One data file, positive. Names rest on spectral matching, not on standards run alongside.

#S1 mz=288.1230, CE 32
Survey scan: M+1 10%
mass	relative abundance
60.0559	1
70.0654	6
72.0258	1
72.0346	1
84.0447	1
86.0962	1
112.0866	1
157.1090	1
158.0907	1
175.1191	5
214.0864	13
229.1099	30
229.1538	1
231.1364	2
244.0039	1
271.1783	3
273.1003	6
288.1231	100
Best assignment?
Composition C16H18NO4+; not identified further. (p = 1.00). Retention time: 3.4 min.

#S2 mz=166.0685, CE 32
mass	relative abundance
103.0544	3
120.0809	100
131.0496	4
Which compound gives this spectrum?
Composition C9H12NS+; not identified further. (p = 0.99). Retention time: 3.4 min.

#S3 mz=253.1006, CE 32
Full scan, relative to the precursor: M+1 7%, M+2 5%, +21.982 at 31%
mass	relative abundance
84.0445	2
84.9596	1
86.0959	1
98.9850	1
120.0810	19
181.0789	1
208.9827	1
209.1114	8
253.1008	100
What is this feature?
Ion formula probably C12H17N2O2S+. (p = 0.68). Retention time: 3.5 min.
Structure candidates for C12H16N2O2S [M+H]+, most likely first: CN(C)c1ccc(C2NC(C(=O)O)CS2)cc1 13% | not listed 87%

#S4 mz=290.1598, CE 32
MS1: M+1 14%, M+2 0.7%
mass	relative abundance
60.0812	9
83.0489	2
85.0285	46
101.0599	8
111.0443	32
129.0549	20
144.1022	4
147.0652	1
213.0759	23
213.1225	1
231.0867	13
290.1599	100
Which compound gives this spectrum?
CAR 6:1;O2, C13H23NO6, [M+H]+ (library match). Class: acylcarnitine. Retention time: 3.5 min.

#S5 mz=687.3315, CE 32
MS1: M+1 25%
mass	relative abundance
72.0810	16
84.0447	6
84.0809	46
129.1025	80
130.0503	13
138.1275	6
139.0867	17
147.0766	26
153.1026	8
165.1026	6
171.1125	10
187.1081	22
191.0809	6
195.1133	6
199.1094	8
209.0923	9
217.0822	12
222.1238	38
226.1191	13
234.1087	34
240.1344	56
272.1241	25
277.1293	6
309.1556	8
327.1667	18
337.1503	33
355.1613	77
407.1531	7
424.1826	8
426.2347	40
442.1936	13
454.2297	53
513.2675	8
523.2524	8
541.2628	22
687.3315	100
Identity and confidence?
Composition C28H47N8O12+; not identified further. (p = 0.91). Retention time: 3.5 min.

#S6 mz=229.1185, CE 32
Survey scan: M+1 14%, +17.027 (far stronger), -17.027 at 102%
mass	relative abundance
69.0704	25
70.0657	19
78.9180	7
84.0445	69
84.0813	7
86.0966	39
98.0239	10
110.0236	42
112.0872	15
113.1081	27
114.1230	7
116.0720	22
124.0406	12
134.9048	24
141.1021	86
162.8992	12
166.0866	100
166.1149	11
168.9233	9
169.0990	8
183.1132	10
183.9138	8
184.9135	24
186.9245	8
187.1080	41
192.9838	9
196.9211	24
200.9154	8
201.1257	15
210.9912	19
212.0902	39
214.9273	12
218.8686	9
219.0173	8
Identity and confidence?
Composition C10H17N2O4+; not identified further. (p = 0.99). Retention time: 3.5 min.

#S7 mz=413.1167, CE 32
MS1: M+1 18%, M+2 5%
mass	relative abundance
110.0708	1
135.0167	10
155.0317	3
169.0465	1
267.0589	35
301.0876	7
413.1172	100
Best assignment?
Ion C15H22N2NaO10+, likely [M+Na]+ of C15H22N2O10; structure open. Class: Pyrimidine nucleosides. (p = 0.99). Retention time: 3.5 min.

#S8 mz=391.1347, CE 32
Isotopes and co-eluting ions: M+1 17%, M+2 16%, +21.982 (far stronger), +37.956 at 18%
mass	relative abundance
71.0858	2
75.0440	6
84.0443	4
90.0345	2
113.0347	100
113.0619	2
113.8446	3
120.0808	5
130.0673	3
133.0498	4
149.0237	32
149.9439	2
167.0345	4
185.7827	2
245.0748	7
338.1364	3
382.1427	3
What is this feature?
Ion C15H23N2O10+, likely [M+H]+ of C15H22N2O10; structure open. (p = 0.94). Retention time: 3.6 min.

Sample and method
Organism: Homo sapiens
Acquired on: Thermo Q Exactive HF-X Orbitrap
Material: seminal plasma
Clinical group: low semen quality
Birth outcome: Live birth
Run details: chromatography: Reversed phase; Acquity UPLC HSS T3 C18 (100 x 2.1mm, 1.8um); seminal quality: LSQ
Title: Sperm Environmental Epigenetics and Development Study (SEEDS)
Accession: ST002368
